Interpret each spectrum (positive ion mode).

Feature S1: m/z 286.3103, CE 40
55.0551 : 1% "C4H7+"; 57.0707 : 29% "C4H9+"; 69.0704 : 1% "C5H9+"; 71.0862 : 19% "C5H11+"; 83.0858 : 1%
85.1017 : 10% "C6H13+"; 268.3004 : 2% "C18H38N+"; 269.1907 : 2%; 286.3103 : 100% "C18H40NO+ precursor"
Annotation: Composition C18H40NO+; not identified further. Confidence 1.00. Elutes at 8.8 min.

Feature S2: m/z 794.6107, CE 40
86.0969 : 1% "C5H12N+"; 203.0525 : 1% "C6H12NaO6+"; 300.9529 : 3%; 300.9943 : 1%; 484.3253 : 4% "C24H47NNaO7+"
709.9484 : 1%; 794.6119 : 100% "C44H85NNaO9+ precursor"
Annotation: Composition C44H85NNaO9+; not identified further. This ion alone may not settle the call. Confidence 0.93. Elutes at 8.8 min.

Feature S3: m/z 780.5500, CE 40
55.0551 : 6% "C4H7+"; 57.0707 : 13% "C4H9+"; 67.0549 : 18% "C5H7+"; 69.0704 : 5% "C5H9+"; 71.0736 : 12%
71.0862 : 9% "C5H11+"; 79.0548 : 6% "C6H7+"; 81.0705 : 20% "C6H9+"; 83.0861 : 6% "C6H11+"; 86.0969 : 71% "C5H12N+"
93.0701 : 5% "C7H9+"; 95.0861 : 21% "C7H11+"; 109.1018 : 8% "C8H13+"; 125.0001 : 6%; 146.9817 : 100% "C2H5NaO4P+"
184.0734 : 17%; 300.9632 : 9%; 575.5009 : 7% "C35H68NaO4+"; 597.4841 : 46%; 721.4765 : 51% "C39H71NaO8P+"
722.4801 : 8%; 780.5507 : 55% "C42H80NNaO8P+ precursor"
Annotation: Likely formula C42H80NO8P ([M+Na]+, ion C42H80NNaO8P+). Class: Glycerophospholipids. Confidence 0.90. Elutes at 8.9 min.

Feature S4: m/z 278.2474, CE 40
67.0549 : 44% "C5H7+"; 69.0704 : 11% "C5H9+"; 79.0549 : 11% "C6H7+"; 81.0704 : 67% "C6H9+"; 83.0861 : 8% "C6H11+"
93.0703 : 23% "C7H9+"; 95.0860 : 64% "C7H11+"; 107.0859 : 17% "C8H11+"; 109.1015 : 39% "C8H13+"; 121.1014 : 18% "C9H13+"
123.1171 : 18% "C9H15+"; 135.1168 : 16% "C10H15+"; 137.1325 : 10% "C10H17+"; 147.1170 : 10% "C11H15+"; 149.1326 : 13% "C11H17+"
163.1481 : 13% "C12H19+"; 173.1328 : 9%; 177.1645 : 8% "C13H21+"; 214.0401 : 10%; 243.2108 : 29% "C18H27+"
261.2213 : 67% "C18H29O+"; 278.2478 : 100% "C18H32NO+ precursor"
Annotation: Composition C18H32NO+; not identified further. Confidence 0.98. Elutes at 8.9 min.

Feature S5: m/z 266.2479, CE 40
55.0550 : 22% "C4H7+"; 57.0704 : 8% "C4H9+"; 67.0550 : 19% "C5H7+"; 69.0706 : 38% "C5H9+"; 81.0705 : 35% "C6H9+"
83.0861 : 23% "C6H11+"; 93.0702 : 10% "C7H9+"; 95.0860 : 43% "C7H11+"; 97.0649 : 8% "C6H9O+"; 97.1019 : 13% "C7H13+"
107.0857 : 8% "C8H11+"; 109.1015 : 23% "C8H13+"; 121.1011 : 10% "C9H13+"; 123.1168 : 12% "C9H15+"; 133.1009 : 9% "C10H13+"
135.1166 : 10% "C10H15+"; 184.0733 : 9%; 216.0150 : 11%; 216.0417 : 12%; 231.2113 : 36% "C17H27+"
249.2216 : 46% "C17H29O+"; 266.2479 : 100% "C17H32NO+ precursor"
Annotation: Composition C17H32NO+; not identified further. Confidence 0.99. Elutes at 8.9 min.

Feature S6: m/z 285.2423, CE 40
55.0550 : 5% "C4H7+"; 56.9655 : 2%; 57.0343 : 14% "C3H5O+"; 57.0707 : 34% "C4H9+"; 67.0549 : 7% "C5H7+"
69.0706 : 7% "C5H9+"; 71.0862 : 23% "C5H11+"; 81.0705 : 7% "C6H9+"; 83.0861 : 4% "C6H11+"; 85.1017 : 12% "C6H13+"
89.0603 : 2%; 95.0860 : 14% "C7H11+"; 97.1016 : 4% "C7H13+"; 109.1015 : 7% "C8H13+"; 123.1171 : 3% "C9H15+"
159.1034 : 2%; 211.2061 : 5% "C14H27O+"; 213.7888 : 12%; 229.2163 : 5% "C14H29O2+"; 267.1751 : 2%
271.1589 : 2%; 285.2434 : 100% "C17H33O3+ precursor"
Annotation: Composition C17H33O3+; not identified further. Class: Glycerolipids. Confidence 1.00. Elutes at 8.9 min.

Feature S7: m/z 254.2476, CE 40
55.0550 : 15% "C4H7+"; 57.0706 : 18% "C4H9+"; 67.0548 : 6% "C5H7+"; 69.0705 : 28% "C5H9+"; 71.0862 : 9% "C5H11+"
81.0704 : 10% "C6H9+"; 83.0861 : 30% "C6H11+"; 93.0703 : 7% "C7H9+"; 95.0860 : 11% "C7H11+"; 97.0652 : 7% "C6H9O+"
97.1016 : 18% "C7H13+"; 100.0760 : 8% "C5H10NO+"; 107.0857 : 6% "C8H11+"; 109.1014 : 6% "C8H13+"; 111.1171 : 6% "C8H15+"
114.0916 : 8% "C6H12NO+"; 121.1014 : 7% "C9H13+"; 135.1168 : 10% "C10H15+"; 149.1325 : 7%; 219.2107 : 21% "C16H27+"
237.2213 : 21% "C16H29O+"; 254.2478 : 100% "C16H32NO+ precursor"
Annotation: Composition C16H32NO+; not identified further. Class: Fatty Acyls. Confidence 1.00. Elutes at 8.9 min.

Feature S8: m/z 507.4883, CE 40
55.0550 : 10% "C4H7+"; 57.0707 : 8% "C4H9+"; 69.0706 : 17% "C5H9+"; 71.0860 : 6% "C5H11+"; 81.0705 : 9% "C6H9+"
83.0861 : 18% "C6H11+"; 95.0859 : 7% "C7H11+"; 97.0651 : 6% "C6H9O+"; 97.1015 : 13% "C7H13+"; 100.0761 : 5% "C5H10NO+"
107.0860 : 5% "C8H11+"; 109.1015 : 5% "C8H13+"; 111.0810 : 5% "C7H11O+"; 114.0917 : 6% "C6H12NO+"; 121.1015 : 6% "C9H13+"
125.0964 : 5% "C8H13O+"; 135.1170 : 8% "C10H15+"; 149.1329 : 6% "C11H17+"; 216.9501 : 9%; 219.2107 : 12% "C16H27+"
237.2216 : 16% "C16H29O+"; 254.2479 : 100% "C16H32NO+"
Annotation: Composition C32H63N2O2+; not identified further. Confidence 0.92. Elutes at 8.9 min.

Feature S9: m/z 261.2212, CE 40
67.0548 : 13% "C5H7+"; 79.0547 : 18% "C6H7+"; 81.0704 : 16% "C6H9+"; 91.0546 : 9% "C7H7+"; 93.0703 : 28% "C7H9+"
95.0859 : 15% "C7H11+"; 98.0968 : 11%; 105.0701 : 7% "C8H9+"; 107.0858 : 22% "C8H11+"; 109.1015 : 7% "C8H13+"
119.0856 : 6% "C9H11+"; 121.1012 : 19% "C9H13+"; 131.0855 : 6% "C10H11+"; 135.1167 : 19% "C10H15+"; 145.1011 : 7% "C11H13+"
147.1168 : 6% "C11H15+"; 149.1326 : 13% "C11H17+"; 161.1325 : 6% "C12H17+"; 163.1482 : 7% "C12H19+"; 173.1323 : 5% "C13H17+"
243.2108 : 15% "C18H27+"; 261.2210 : 100% "C18H29O+ precursor"
Annotation: Composition C18H29O+; not identified further. Confidence 1.00. Elutes at 8.9 min.

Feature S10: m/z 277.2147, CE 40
67.0549 : 67% "C5H7+"; 69.0705 : 24% "C5H9+"; 81.0705 : 100% "C6H9+"; 93.0702 : 31% "C7H9+"; 95.0858 : 100% "C7H11+"
107.0858 : 35% "C8H11+"; 109.1014 : 58% "C8H13+"; 121.1019 : 31% "C9H13+"; 135.1172 : 24% "C10H15+"; 243.2122 : 43%
261.2219 : 76%
Annotation: Tentative composition C18H29O2+. Confidence 0.79. Elutes at 9.0 min.

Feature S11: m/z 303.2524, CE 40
55.0550 : 18% "C4H7+"; 57.0343 : 8% "C3H5O+"; 57.0707 : 92% "C4H9+"; 67.0549 : 30% "C5H7+"; 69.0705 : 19% "C5H9+"
71.0862 : 65% "C5H11+"; 81.0704 : 37% "C6H9+"; 83.0862 : 14% "C6H11+"; 85.1016 : 39% "C6H13+"; 93.0703 : 8%
95.0860 : 54% "C7H11+"; 97.1015 : 12% "C7H13+"; 98.0603 : 14%; 109.1016 : 27% "C8H13+"; 111.1168 : 10% "C8H15+"
123.1169 : 12% "C9H15+"; 211.2056 : 63% "C14H27O+"; 229.2169 : 9% "C14H29O2+"; 271.0806 : 6%; 285.2423 : 100% "C17H33O3+"
286.2448 : 7%; 300.9695 : 16%
Annotation: C17H34O4, seen as [M+H]+: MG 14:0. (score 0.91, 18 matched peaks). Elutes at 9.0 min.

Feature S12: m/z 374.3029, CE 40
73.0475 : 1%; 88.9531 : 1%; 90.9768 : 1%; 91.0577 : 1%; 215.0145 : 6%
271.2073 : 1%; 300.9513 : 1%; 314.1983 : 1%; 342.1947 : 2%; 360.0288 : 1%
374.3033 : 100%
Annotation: No confident match or formula. Elutes at 9.0 min.

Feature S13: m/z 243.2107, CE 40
67.0549 : 6% "C5H7+"; 81.0705 : 6% "C6H9+"; 91.0548 : 6% "C7H7+"; 93.0704 : 6% "C7H9+"; 95.0860 : 7% "C7H11+"
105.0702 : 7% "C8H9+"; 107.0860 : 4% "C8H11+"; 109.1014 : 4% "C8H13+"; 117.0701 : 4% "C9H9+"; 119.0858 : 7% "C9H11+"
121.1013 : 6% "C9H13+"; 131.0857 : 13% "C10H11+"; 133.1012 : 8% "C10H13+"; 135.1170 : 5% "C10H15+"; 145.1011 : 13% "C11H13+"
147.1170 : 8% "C11H15+"; 159.1169 : 11% "C12H15+"; 161.1326 : 9% "C12H17+"; 173.1327 : 14% "C13H17+"; 175.1483 : 4% "C13H19+"
187.1485 : 8% "C14H19+"; 243.2109 : 100% "C18H27+ precursor"
Annotation: Composition C18H27+; not identified further. Confidence 1.00. May be an in-source fragment of S9. Elutes at 9.0 min.

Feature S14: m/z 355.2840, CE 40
55.0550 : 26%; 67.0549 : 65%; 69.0706 : 37%; 73.0474 : 34%; 79.0549 : 21% "C6H7+"
81.0705 : 99% "C6H9+"; 83.0861 : 34% "C6H11+"; 93.0704 : 29% "C7H9+"; 95.0860 : 92% "C7H11+"; 97.1016 : 26% "C7H13+"
107.0859 : 27% "C8H11+"; 109.1015 : 55% "C8H13+"; 121.1013 : 32% "C9H13+"; 123.1170 : 37% "C9H15+"; 133.1013 : 22% "C10H13+"
149.1327 : 23% "C11H17+"; 213.8711 : 26%; 245.2266 : 79% "C18H29+"; 263.2371 : 100% "C18H31O+"; 285.0102 : 27%
337.2733 : 56% "C21H37O3+"; 355.2819 : 86% "C21H39O4+ precursor"
Annotation: C21H38O4, [M+H]+: MG 18:2 or an isomer (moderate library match). Elutes at 9.0 min.

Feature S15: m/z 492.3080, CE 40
58.0658 : 100% "C3H8N+"; 67.0549 : 5% "C5H7+"; 76.0763 : 7% "C3H10NO+"; 81.0704 : 4%; 90.9770 : 7%
95.0860 : 3%; 220.9343 : 3%; 288.9221 : 8%; 337.2736 : 32% "C21H37O3+"; 474.2979 : 4%
492.3072 : 9% "C24H47NO7P+ precursor"
Annotation: Likely formula C24H46NO7P ([M+H]+, ion C24H47NO7P+). Class: Glycerophospholipids. Confidence 0.94. Elutes at 9.0 min.
Possible structures for C24H46NO7P [M+H]+ (probability): CCCCCC=CCC=CCCCCCCCC(=O)OCC(O)COP(=O)(O)OCCNC (in silico): 16%; CCCCCC=CCC=CCCCCCCCC(=O)OC(CO)COP(=O)(O)OCCNC (in silico): 6%; other: 78%

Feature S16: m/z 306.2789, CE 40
55.0550 : 5% "C4H7+"; 57.0707 : 1% "C4H9+"; 67.0549 : 5% "C5H7+"; 69.0706 : 5% "C5H9+"; 79.0548 : 1% "C6H7+"
81.0705 : 5% "C6H9+"; 83.0861 : 2% "C6H11+"; 85.0528 : 1%; 86.0604 : 1% "C4H8NO+"; 90.9770 : 1%
91.0546 : 1% "C7H7+"; 93.0704 : 1% "C7H9+"; 95.0860 : 3% "C7H11+"; 98.0605 : 9% "C5H8NO+"; 109.1015 : 1% "C8H13+"
112.0761 : 1% "C6H10NO+"; 140.1069 : 1% "C8H14NO+"; 154.1227 : 1% "C9H16NO+"; 196.1703 : 1% "C12H22NO+"; 208.1699 : 1% "C13H22NO+"
300.9735 : 1%; 306.2788 : 100% "C20H36NO+ precursor"
Annotation: Likely formula C20H35NO ([M+H]+, ion C20H36NO+). Confidence 0.73. Elutes at 9.0 min.
Possible structures for C20H35NO [M+H]+ (probability): 2-[(8Z,11Z)-heptadeca-8,11-dienyl]-4,5-dihydro-1,3-oxazole, CCCCCC=CCC=CCCCCCCCC1=NCCO1: 30%; other: 70%

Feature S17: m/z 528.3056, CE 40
72.0813 : 100% "C4H10N+"; 213.7628 : 4%; 439.2220 : 17% "C21H37NaO6P+"; 528.3053 : 14% "C25H48NNaO7P+ precursor"
Annotation: Likely formula C25H48NO7P ([M+Na]+, ion C25H48NNaO7P+). Class: Glycerophospholipids. This ion alone may not settle the call. Confidence 0.92. Elutes at 9.1 min.

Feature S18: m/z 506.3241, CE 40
67.0549 : 5% "C5H7+"; 70.0658 : 3%; 72.0814 : 100% "C4H10N+"; 81.0706 : 5% "C6H9+"; 90.0919 : 3%
170.0580 : 7% "C4H13NO4P+"; 213.8286 : 7%; 337.2735 : 27% "C21H37O3+"; 488.3127 : 5% "C25H47NO6P+"; 506.3243 : 10% "C25H49NO7P+ precursor"
Annotation: Likely formula C25H48NO7P ([M+H]+, ion C25H49NO7P+). Class: Glycerophospholipids. Confidence 0.98. Elutes at 9.1 min.
Possible structures for C25H48NO7P [M+H]+ (probability): CCCCCC=CCC=CCCCCCCCC(=O)OC(CO)COP(=O)(O)OCCN(C)C: 23%; CCCCCC=CCC=CCCCCCCCC(=O)OCC(O)COP(=O)(O)OCCN(C)C (in silico): 16%; other: 61%

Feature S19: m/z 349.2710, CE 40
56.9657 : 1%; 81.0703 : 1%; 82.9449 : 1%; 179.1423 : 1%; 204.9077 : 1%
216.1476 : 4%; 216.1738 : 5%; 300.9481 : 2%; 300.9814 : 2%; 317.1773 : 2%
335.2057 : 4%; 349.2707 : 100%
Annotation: No confident match or formula. Elutes at 9.1 min.

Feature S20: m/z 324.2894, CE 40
55.0550 : 6% "C4H7+"; 62.0608 : 100% "C2H8NO+"; 67.0549 : 13% "C5H7+"; 69.0705 : 6% "C5H9+"; 81.0705 : 15% "C6H9+"
83.0861 : 3%; 93.0704 : 4%; 95.0860 : 14% "C7H11+"; 109.1015 : 5% "C8H13+"; 245.2272 : 3%
306.2791 : 5% "C20H36NO+"; 307.2625 : 6%; 324.2897 : 56% "C20H38NO2+ precursor"
Annotation: [M+H]+ of NAE 18:2, C20H37NO2. Confidence 0.99. Elutes at 9.2 min.

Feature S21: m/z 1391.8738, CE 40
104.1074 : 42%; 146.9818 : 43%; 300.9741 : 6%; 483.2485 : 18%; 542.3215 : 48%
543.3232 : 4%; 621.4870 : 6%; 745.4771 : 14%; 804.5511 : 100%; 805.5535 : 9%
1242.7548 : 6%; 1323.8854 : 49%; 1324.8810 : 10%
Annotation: Unassigned. Elutes at 9.2 min.

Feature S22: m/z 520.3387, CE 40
60.0815 : 11% "C3H10N+"; 71.0735 : 4%; 86.0969 : 37% "C5H12N+"; 104.1073 : 81% "C5H14NO+"; 125.0000 : 27% "C2H6O4P+"
184.0735 : 100% "C5H15NO4P+"; 502.3293 : 9% "C26H49NO6P+"; 520.3398 : 46% "C26H51NO7P+ precursor"
Annotation: Lipid: LPC 18:2 (C26H50NO7P, [M+H]+). Elutes at 9.2 min.

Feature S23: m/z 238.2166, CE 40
55.0550 : 21% "C4H7+"; 67.0549 : 16% "C5H7+"; 69.0706 : 23% "C5H9+"; 81.0705 : 30% "C6H9+"; 83.0861 : 19% "C6H11+"
93.0704 : 8% "C7H9+"; 95.0860 : 31% "C7H11+"; 97.1016 : 16% "C7H13+"; 100.0761 : 6% "C5H10NO+"; 107.0860 : 8% "C8H11+"
109.1015 : 23% "C8H13+"; 114.0916 : 6% "C6H12NO+"; 121.1014 : 17% "C9H13+"; 123.1170 : 16% "C9H15+"; 125.0962 : 6% "C8H13O+"
133.1014 : 7%; 137.1324 : 7% "C10H17+"; 142.1228 : 6% "C8H16NO+"; 147.1169 : 8%; 203.1797 : 38% "C15H23+"
221.1902 : 34% "C15H25O+"; 238.2173 : 100% "C15H28NO+ precursor"
Annotation: Composition C15H28NO+; not identified further. Confidence 0.97. Elutes at 9.3 min.

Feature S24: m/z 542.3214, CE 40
60.0815 : 4%; 81.0705 : 4% "C6H9+"; 86.0970 : 20% "C5H12N+"; 95.0860 : 4%; 104.1073 : 100% "C5H14NO+"
146.9818 : 17% "C2H5NaO4P+"; 213.9166 : 8%; 337.2746 : 4% "C21H37O3+"; 483.2485 : 47% "C23H41NaO7P+"; 542.3218 : 43% "C26H50NNaO7P+ precursor"
Annotation: Composition C26H50NNaO7P+; not identified further. Class: Glycerophospholipids. Confidence 0.97. Elutes at 9.3 min.

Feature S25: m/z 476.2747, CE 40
57.0706 : 7% "C4H9+"; 71.0862 : 5% "C5H11+"; 95.0858 : 3% "C7H11+"; 120.9663 : 11%; 145.9976 : 3% "C2H6NNaO3P+"
176.9926 : 4% "C3H7NaO5P+"; 195.0031 : 11% "C3H9NaO6P+"; 214.1445 : 5%; 313.2737 : 30% "C19H37O3+"; 336.7479 : 6%
353.2655 : 3% "C19H38NaO4+"; 415.2217 : 28% "C19H37NaO6P+"; 433.2323 : 100% "C19H39NaO7P+"; 434.2368 : 3%; 476.2744 : 62% "C21H44NNaO7P+ precursor"
Annotation: C21H44NO7P, seen as [M+Na]+: LPE 16:0. Class: lysophosphatidylethanolamine. Elutes at 9.3 min.

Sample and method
Organism: Triticum aestivum
Instrument: Thermo Q Exactive HF-X Orbitrap
Run details: strain: Zhengmai 7698; extract: 80% methanol; material: grain; method: positive polarity, C18; cultivar: ZM7698; chromatography: Reversed phase; Thermo Hypersil GOLD C18 (100 x 2.1mm, 1.9um)
Study: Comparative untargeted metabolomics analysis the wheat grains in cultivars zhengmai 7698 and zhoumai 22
